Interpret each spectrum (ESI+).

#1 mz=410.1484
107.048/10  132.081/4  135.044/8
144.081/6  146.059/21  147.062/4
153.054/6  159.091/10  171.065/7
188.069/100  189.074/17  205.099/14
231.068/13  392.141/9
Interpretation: Best formula C20H22F3N3OS as [M+H]+; not identified further. Eluted at 0.9 min.

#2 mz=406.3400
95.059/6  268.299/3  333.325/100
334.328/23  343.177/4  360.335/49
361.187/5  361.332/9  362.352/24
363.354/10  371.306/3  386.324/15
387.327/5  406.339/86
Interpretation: Peaks explained: 362.352 C23H44N3+, 360.335 C23H42N3+, 333.325 C22H41N2+, 95.059 C5H7N2+. Ion C24H44N3O2+, likely [M+H]+ of C24H43N3O2; structure open. Class: Carboxylic acids and derivatives. Eluted at 6.2 min.

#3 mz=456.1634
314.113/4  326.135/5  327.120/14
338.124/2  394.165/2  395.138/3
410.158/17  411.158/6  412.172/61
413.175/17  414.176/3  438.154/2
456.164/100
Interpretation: Tentative composition C20H22N7O6+. Class: Carboxylic acids and derivatives. Eluted at 1.3 min.

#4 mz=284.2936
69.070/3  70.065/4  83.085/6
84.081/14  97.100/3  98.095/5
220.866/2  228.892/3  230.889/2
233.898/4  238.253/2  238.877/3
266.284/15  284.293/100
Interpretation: Fragments: 266.284 C18H36N+, 98.095 C6H12N+, 84.081 C5H10N+, 83.085 C6H11+, 70.065 C4H8N+, 69.070 C5H9+. Ion C18H38NO+, likely [M+H]+ of C18H37NO; structure open. Eluted at 9.3 min.

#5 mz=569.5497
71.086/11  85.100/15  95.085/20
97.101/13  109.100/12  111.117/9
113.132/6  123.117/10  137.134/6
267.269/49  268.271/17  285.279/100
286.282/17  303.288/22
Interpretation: Fragment formulas: 285.279 C18H37O2+, 267.269 C18H35O+. The ion is C36H73O4+. Eluted at 9.1 min.

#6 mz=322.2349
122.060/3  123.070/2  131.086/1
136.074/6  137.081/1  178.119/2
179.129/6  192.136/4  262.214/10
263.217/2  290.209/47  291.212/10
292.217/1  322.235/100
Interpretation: Ion C19H32NO3+, likely [M+H]+ of C19H31NO3; structure open. Eluted at 4.8 min.

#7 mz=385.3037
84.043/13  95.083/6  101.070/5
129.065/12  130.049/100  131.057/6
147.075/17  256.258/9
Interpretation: Fragment formulas: 147.075 C5H11N2O3+, 130.049 C5H8NO3+. Putatively Gln-C16:0 (C21H40N2O4, [M+H]+): CCCCCCCCCCCCCCCC(=O)NC(CCC(N)=O)C(=O)O Chain isomers are possible. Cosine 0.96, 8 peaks. Eluted at 6.9 min.

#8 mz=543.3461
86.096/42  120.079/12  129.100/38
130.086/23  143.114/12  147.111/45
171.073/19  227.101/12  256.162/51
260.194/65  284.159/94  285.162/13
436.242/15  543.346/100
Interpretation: Assigned ions: 284.159 C13H22N3O4+, 260.194 C12H26N3O3+. Ion C25H47N6O7+, likely [M+H]+ of C25H46N6O7; structure open. Class: Polypeptides. Eluted at 3.3 min.

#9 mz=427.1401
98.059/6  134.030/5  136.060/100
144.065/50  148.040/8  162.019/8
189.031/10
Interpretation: Assigned ions: 144.065 C6H10NO3+, 98.059 C5H8NO+. Ion C16H23N6O6S+, likely [M+H]+ of C16H22N6O6S; structure open. Class: 5'-deoxyribonucleosides. Eluted at 0.8 min.
Chance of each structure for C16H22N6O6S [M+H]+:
0.21 CC(=O)NC(CCSCC1OC(n2cnc3c(N)ncnc32)C(O)C1O)C(=O)O (in silico)
0.79 other

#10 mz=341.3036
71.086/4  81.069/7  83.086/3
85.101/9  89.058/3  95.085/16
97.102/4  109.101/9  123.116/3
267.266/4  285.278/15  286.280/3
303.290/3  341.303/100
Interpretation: Main product ions: 285.278 C18H37O2+, 109.101 C8H13+, 95.085 C7H11+. The ion is C21H41O3+. Class: Glycerolipids. Eluted at 8.6 min.

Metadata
Organism: Mus musculus
Mass spectrometer: impact
Study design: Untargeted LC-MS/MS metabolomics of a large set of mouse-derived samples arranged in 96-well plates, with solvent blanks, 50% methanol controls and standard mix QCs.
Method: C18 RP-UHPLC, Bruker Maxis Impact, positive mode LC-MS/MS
